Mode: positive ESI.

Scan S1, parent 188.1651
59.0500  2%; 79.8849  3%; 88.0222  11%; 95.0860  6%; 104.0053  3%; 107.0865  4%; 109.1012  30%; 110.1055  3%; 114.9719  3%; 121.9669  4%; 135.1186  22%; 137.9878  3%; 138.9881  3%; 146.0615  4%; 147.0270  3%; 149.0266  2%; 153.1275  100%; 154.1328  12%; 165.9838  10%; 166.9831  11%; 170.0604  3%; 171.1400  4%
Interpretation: The ion is C10H22NO2+. Estimated probability 1.00. It comes off at 3.2 min.
Peak assignments: 95.0860: C7H11+; 107.0865: C8H11+; 109.1012: C8H13+; 153.1275: C10H17O+

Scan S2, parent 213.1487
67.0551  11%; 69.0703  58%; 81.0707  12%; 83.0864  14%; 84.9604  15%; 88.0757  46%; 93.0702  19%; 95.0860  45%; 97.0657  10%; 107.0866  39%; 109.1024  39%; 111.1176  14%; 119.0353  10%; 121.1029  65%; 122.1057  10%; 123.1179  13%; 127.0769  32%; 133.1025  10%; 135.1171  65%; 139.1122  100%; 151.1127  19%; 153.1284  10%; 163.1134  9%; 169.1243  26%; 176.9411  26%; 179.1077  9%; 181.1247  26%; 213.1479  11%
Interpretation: The ion is C12H21O3+. Estimated probability 1.00. It comes off at 3.3 min.
Peak assignments: 67.0551: C5H7+; 69.0703: C5H9+; 81.0707: C6H9+; 83.0864: C6H11+; 93.0702: C7H9+; 95.0860: C7H11+; 97.0657: C6H9O+; 107.0866: C8H11+; 109.1024: C8H13+; 111.1176: C8H15+; 123.1179: C9H15+; 135.1171: C10H15+; 139.1122: C9H15O+; 151.1127: C10H15O+; 153.1284: C10H17O+; 179.1077: C11H15O2+; 213.1479: C12H21O3+ precursor

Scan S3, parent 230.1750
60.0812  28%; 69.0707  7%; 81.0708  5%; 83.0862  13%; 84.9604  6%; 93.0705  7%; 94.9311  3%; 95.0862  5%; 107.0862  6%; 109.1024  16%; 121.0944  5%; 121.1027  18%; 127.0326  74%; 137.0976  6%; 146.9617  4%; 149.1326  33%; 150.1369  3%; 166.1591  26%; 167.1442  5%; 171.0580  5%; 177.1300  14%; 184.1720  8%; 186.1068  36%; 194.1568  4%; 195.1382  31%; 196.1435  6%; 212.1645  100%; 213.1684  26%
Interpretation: The ion is C12H24NO3+. Estimated probability 0.98. It comes off at 3.5 min.
Peak assignments: 60.0812: C3H10N+; 69.0707: C5H9+; 81.0708: C6H9+; 83.0862: C6H11+; 93.0705: C7H9+; 95.0862: C7H11+; 107.0862: C8H11+; 109.1024: C8H13+; 149.1326: C11H17+; 166.1591: C11H20N+; 167.1442: C11H19O+; 195.1382: C12H19O2+; 212.1645: C12H22NO2+

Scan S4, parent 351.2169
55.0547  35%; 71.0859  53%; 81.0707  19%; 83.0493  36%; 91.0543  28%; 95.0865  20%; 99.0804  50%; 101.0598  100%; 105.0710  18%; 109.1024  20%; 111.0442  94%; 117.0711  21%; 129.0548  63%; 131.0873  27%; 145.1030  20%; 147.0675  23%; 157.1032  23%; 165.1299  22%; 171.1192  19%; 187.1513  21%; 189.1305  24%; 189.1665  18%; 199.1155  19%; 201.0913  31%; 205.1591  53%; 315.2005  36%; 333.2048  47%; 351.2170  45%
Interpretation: Level 3: related to the [M+H-H2O]+ ion of 6,15-diketo-13,14-dihydroprostaglandinf1alpha, CCCCCC(=O)CCC1C(O)CC(O)C1CC(=O)CCCCC(=O)O, with -H2 (-2.0157 Da). Ion formula C20H31O5+. The scaffold is a hypothesis. It comes off at 3.5 min.
Peak assignments: 55.0547: C4H7+; 71.0859: C5H11+; 81.0707: C6H9+; 83.0493: C5H7O+; 91.0543: C7H7+; 95.0865: C7H11+; 99.0804: C6H11O+; 101.0598: C5H9O2+; 105.0710: C8H9+; 109.1024: C8H13+; 111.0442: C6H7O2+; 117.0711: C9H9+; 129.0548: C6H9O3+; 205.1591: C14H21O+; 333.2048: C20H29O4+; 351.2170: C20H31O5+ precursor

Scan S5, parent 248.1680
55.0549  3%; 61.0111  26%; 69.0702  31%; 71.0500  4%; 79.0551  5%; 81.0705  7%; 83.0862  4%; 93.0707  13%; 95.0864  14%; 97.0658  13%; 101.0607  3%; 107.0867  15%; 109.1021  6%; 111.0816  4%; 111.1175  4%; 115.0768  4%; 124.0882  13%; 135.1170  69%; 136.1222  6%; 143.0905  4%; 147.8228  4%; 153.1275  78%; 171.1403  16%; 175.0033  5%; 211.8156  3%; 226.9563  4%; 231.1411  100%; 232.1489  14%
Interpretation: The ion is C12H26NO2S+. Estimated probability 0.98. It comes off at 3.6 min.
Peak assignments: 61.0111: C2H5S+; 69.0702: C5H9+; 71.0500: C4H7O+; 79.0551: C6H7+; 81.0705: C6H9+; 93.0707: C7H9+; 95.0864: C7H11+; 97.0658: C6H9O+; 107.0867: C8H11+; 109.1021: C8H13+; 111.1175: C8H15+; 135.1170: C10H15+; 153.1275: C10H17O+; 231.1411: C12H23O2S+

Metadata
Sample origin: Mus musculus
Acquired on: Q-Exactive
Preparation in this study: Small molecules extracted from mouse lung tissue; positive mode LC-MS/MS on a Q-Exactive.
This injection: material: lung tissue; method: positive mode LC-MS/MS, Q-Exactive; medium: high-fat diet; genotype: LDLR knockout
Data set: Mouse Lung Tissue Extract
Tags: Mouse, Lung
